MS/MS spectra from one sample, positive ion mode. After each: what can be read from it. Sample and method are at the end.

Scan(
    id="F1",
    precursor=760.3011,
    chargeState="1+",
    ms2=[(167.0702, 15, "C9H11O3+"), (173.0595, 16, "C11H9O2+"), (190.0618, 4), (203.0702, 4, "C12H11O3+"), (205.0857, 100, "C12H13O3+"), (217.0857, 21, "C13H13O3+"), (219.1007, 4, "C13H15O3+"), (235.0963, 29, "C13H15O4+"), (247.0962, 8, "C14H15O4+"), (265.1068, 41, "C14H17O5+"), (330.1093, 7), (331.1188, 4), (351.1221, 4, "C21H19O5+"), (371.1479, 3, "C21H23O6+"), (383.1488, 12, "C22H23O6+"), (401.1597, 14, "C22H25O7+")]
)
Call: Putatively Eleutheroside E (C34H46O18, [M+NH4]+): O1C(CO)C(O)C(O)C(O)C1Oc1c(OC)cc(C2OCC3C(c4cc(OC)c(OC5OC(CO)C(O)C(O)C5O)c(OC)c4)OCC23)cc1OC Isomers are not excluded. Belongs to Lignans, neolignans and related compounds / Lignan glycosides. It comes off at 4.0 min.

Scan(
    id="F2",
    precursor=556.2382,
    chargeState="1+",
    ms2=[(85.0289, 19, "C4H5O2+"), (95.0861, 3), (97.0288, 4), (109.1016, 6, "C8H13+"), (123.1170, 7, "C9H15+"), (127.0390, 8, "C6H7O3+"), (137.0597, 14, "C8H9O2+"), (137.1323, 5, "C10H17+"), (145.0493, 24, "C6H9O4+"), (151.0752, 8, "C9H11O2+"), (161.0598, 3), (163.0600, 13, "C6H11O5+"), (163.0753, 5, "C10H11O2+"), (167.0691, 3), (179.0704, 5, "C10H11O3+"), (179.1796, 21, "C13H23+"), (193.0858, 5, "C11H13O3+"), (197.1901, 23, "C13H25O+"), (205.0855, 6, "C12H13O3+"), (211.0958, 8, "C11H15O4+"), (223.0963, 5, "C12H15O4+"), (271.0966, 4, "C16H15O4+"), (297.1120, 6, "C18H17O4+"), (301.1067, 24, "C17H17O5+"), (303.1223, 68, "C17H19O5+"), (315.1226, 4, "C18H19O5+"), (329.1380, 51, "C19H21O5+"), (347.1485, 100, "C19H23O6+"), (359.1441, 4)]
)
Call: Ion C26H38NO12+, likely [M+NH4]+ of C26H34O12; structure open. It comes off at 4.0 min.
Chance of each structure for C26H34O12 [M+NH4]+: COc1cc(C2Oc3c(cc(CCCO)c(O)c3OC)C2COC2OC(CO)C(O)C(O)C2O)ccc1O (in silico), p=11%; not listed, p=89%

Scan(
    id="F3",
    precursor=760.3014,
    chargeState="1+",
    ms2=[(167.0702, 17, "C9H11O3+"), (173.0597, 16, "C11H9O2+"), (190.0623, 3), (203.0704, 4, "C12H11O3+"), (205.0858, 100, "C12H13O3+"), (217.0860, 22, "C13H13O3+"), (219.1011, 3, "C13H15O3+"), (235.0961, 28, "C13H15O4+"), (247.0959, 7, "C14H15O4+"), (265.1069, 42, "C14H17O5+"), (330.1091, 6), (331.1175, 3, "C18H19O6+"), (351.1226, 3, "C21H19O5+"), (383.1477, 15, "C22H23O6+"), (401.1592, 15, "C22H25O7+")]
)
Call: Putatively Eleutheroside E (C34H46O18, [M+NH4]+): O1C(CO)C(O)C(O)C(O)C1Oc1c(OC)cc(C2OCC3C(c4cc(OC)c(OC5OC(CO)C(O)C(O)C5O)c(OC)c4)OCC23)cc1OC A positional isomer or stereoisomer could give the same spectrum. Belongs to Lignans, neolignans and related compounds / Lignan glycosides. It comes off at 4.0 min.

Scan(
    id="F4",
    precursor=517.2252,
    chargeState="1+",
    ms2=[(185.0419, 10, "C6H10NaO5+"), (193.1215, 2, "C12H17O2+"), (201.0369, 8, "C6H10NaO6+"), (203.0526, 3, "C6H12NaO6+"), (339.1789, 1), (355.1727, 15, "C16H28NaO7+"), (363.0895, 42, "C12H20NaO11+"), (365.1050, 11, "C12H22NaO11+"), (517.2252, 100, "C22H38NaO12+ precursor")]
)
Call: Ion C22H38NaO12+, likely [M+Na]+ of C22H38O12; structure open. It comes off at 4.0 min.

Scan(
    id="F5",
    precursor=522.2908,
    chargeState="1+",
    ms2=[(57.0342, 5, "C3H5O+"), (73.0290, 11, "C3H5O2+"), (85.0289, 13, "C4H5O2+"), (87.0446, 4), (95.0861, 5, "C7H11+"), (97.0289, 4, "C5H5O2+"), (115.0390, 10, "C5H7O3+"), (119.0857, 9, "C9H11+"), (121.1013, 5, "C9H13+"), (133.0496, 36, "C5H9O4+"), (133.1011, 12, "C10H13+"), (135.1168, 5, "C10H15+"), (143.0700, 4, "C7H11O3+"), (147.0650, 29, "C6H11O4+"), (147.1169, 17, "C11H15+"), (159.1167, 7, "C12H15+"), (165.1276, 6, "C11H17O+"), (173.1328, 17, "C13H17+"), (175.1481, 100, "C13H19+"), (185.1325, 11, "C14H17+"), (187.1480, 30, "C14H19+"), (189.1644, 6, "C14H21+"), (191.1429, 6, "C13H19O+"), (193.1587, 38, "C13H21O+"), (199.1478, 8, "C15H19+"), (205.1584, 4, "C14H21O+"), (211.1480, 8, "C16H19+"), (217.1584, 9, "C15H21O+"), (229.1585, 5, "C16H21O+"), (235.1691, 6, "C15H23O2+"), (253.1577, 9, "C18H21O+"), (259.1680, 8), (271.1693, 31, "C18H23O2+"), (289.1794, 50), (307.1898, 93), (325.2007, 28, "C18H29O5+")]
)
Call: Ion C24H44NO11+, likely [M+NH4]+ of C24H40O11; structure open. It comes off at 4.0 min.

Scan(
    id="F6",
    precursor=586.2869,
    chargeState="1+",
    ms2=[(85.0289, 5, "C4H5O2+"), (113.8452, 5), (133.0644, 8, "C9H9O+"), (137.0598, 29, "C8H9O2+"), (149.0598, 19, "C9H9O2+"), (151.0751, 16, "C9H11O2+"), (161.0594, 22, "C10H9O2+"), (163.0752, 26, "C10H11O2+"), (165.0547, 6, "C9H9O3+"), (165.0903, 10, "C10H13O2+"), (167.0703, 10, "C9H11O3+"), (177.0542, 20, "C10H9O3+"), (179.0697, 9, "C10H11O3+"), (180.2100, 5), (181.0858, 29, "C10H13O3+"), (189.0912, 20, "C12H13O2+"), (191.0706, 14, "C11H11O3+"), (193.0863, 7, "C11H13O3+"), (207.1015, 100, "C12H15O3+"), (209.0807, 98, "C11H13O4+"), (236.7474, 5), (287.1286, 9, "C17H19O4+"), (293.0986, 7), (313.1418, 18), (331.1532, 56, "C19H23O5+"), (343.1550, 11), (371.1509, 8), (377.1552, 8)]
)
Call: Ion C28H44NO12+, likely [M+NH4]+ of C28H40O12; structure open. It comes off at 4.0 min.

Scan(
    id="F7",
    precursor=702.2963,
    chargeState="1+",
    ms2=[(137.0596, 9, "C8H9O2+"), (151.0754, 11, "C9H11O2+"), (163.0752, 53, "C10H11O2+"), (177.0908, 68, "C11H13O2+"), (189.0913, 4), (221.1171, 49, "C13H17O3+"), (285.1120, 3), (287.1276, 20, "C17H19O4+"), (299.1277, 3), (313.1427, 21, "C19H21O4+"), (331.1536, 100, "C19H23O5+"), (343.1544, 9, "C20H23O5+")]
)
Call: Ion C32H48NO16+, likely [M+NH4]+ of C32H44O16; structure open. Class: 2-arylbenzofuran flavonoids. It comes off at 4.0 min.

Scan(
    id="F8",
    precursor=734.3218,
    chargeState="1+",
    ms2=[(85.0290, 3), (137.0596, 100, "C8H9O2+"), (163.0752, 9, "C10H11O2+"), (167.0701, 97, "C9H11O3+"), (181.0859, 40, "C10H13O3+"), (193.0855, 10, "C11H13O3+"), (195.1016, 4), (207.1016, 6, "C12H15O3+"), (211.0963, 52, "C11H15O4+"), (213.1117, 16, "C11H17O4+")]
)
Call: Ion C33H52NO17+, likely [M+NH4]+ of C33H48O17; structure open. Class: Lignan glycosides. It comes off at 4.0 min.

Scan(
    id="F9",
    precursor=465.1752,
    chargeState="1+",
    ms2=[(107.0494, 5, "C7H7O+"), (123.0441, 3), (151.0389, 100, "C8H7O3+"), (183.0651, 34, "C9H11O4+"), (257.0808, 6, "C15H13O4+"), (285.1125, 4, "C17H17O4+"), (303.0500, 16, "C15H11O7+"), (303.1224, 50, "C17H19O5+"), (465.1743, 4, "C23H29O10+ precursor")]
)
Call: Best ion formula, uncertain: C23H29O10+. It comes off at 4.0 min.

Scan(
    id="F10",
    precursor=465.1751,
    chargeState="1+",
    ms2=[(107.0492, 5, "C7H7O+"), (123.0442, 4, "C7H7O2+"), (151.0389, 100, "C8H7O3+"), (183.0650, 34, "C9H11O4+"), (257.0808, 8, "C15H13O4+"), (285.1111, 4, "C17H17O4+"), (303.0500, 7, "C15H11O7+"), (303.1224, 49, "C17H19O5+"), (465.1756, 3, "C23H29O10+ precursor")]
)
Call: Best ion formula, uncertain: C23H29O10+. It comes off at 4.1 min.

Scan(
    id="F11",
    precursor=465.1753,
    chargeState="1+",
    ms2=[(107.0494, 5, "C7H7O+"), (123.0441, 3), (133.0646, 4), (151.0389, 100, "C8H7O3+"), (183.0651, 35, "C9H11O4+"), (257.0812, 6, "C15H13O4+"), (285.1120, 4), (303.0498, 6, "C15H11O7+"), (303.1224, 49, "C17H19O5+"), (465.1748, 4, "C23H29O10+ precursor")]
)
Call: Best ion formula, uncertain: C23H29O10+. It comes off at 4.1 min.

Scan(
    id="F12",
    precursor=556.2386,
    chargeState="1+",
    ms2=[(137.0596, 12, "C8H9O2+"), (151.0757, 4, "C9H11O2+"), (161.0597, 4, "C10H9O2+"), (163.0754, 7, "C10H11O2+"), (179.0695, 3, "C10H11O3+"), (211.0959, 5), (297.1115, 3, "C18H17O4+"), (301.1069, 14, "C17H17O5+"), (303.1224, 51, "C17H19O5+"), (329.1379, 42, "C19H21O5+"), (341.1390, 4), (347.1486, 100, "C19H23O6+"), (359.1491, 4, "C20H23O6+")]
)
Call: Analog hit: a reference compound | COc1ccc(C2Oc3c(OC)cc(CCCO)cc3C2COC2OC(CO)C(O)C(O)C2O)cc1OC | [M+NH4]+ | delta +1.9793 | +O -CH2. Ion C26H38NO12+, neutral C26H34O12. The formula is firmer than the structure. It comes off at 4.1 min.

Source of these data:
Organism: Arisaema triphyllum
Instrument: Orbitrap Fusion
Material: stem
Setting: botanical garden, adult live plants
Project: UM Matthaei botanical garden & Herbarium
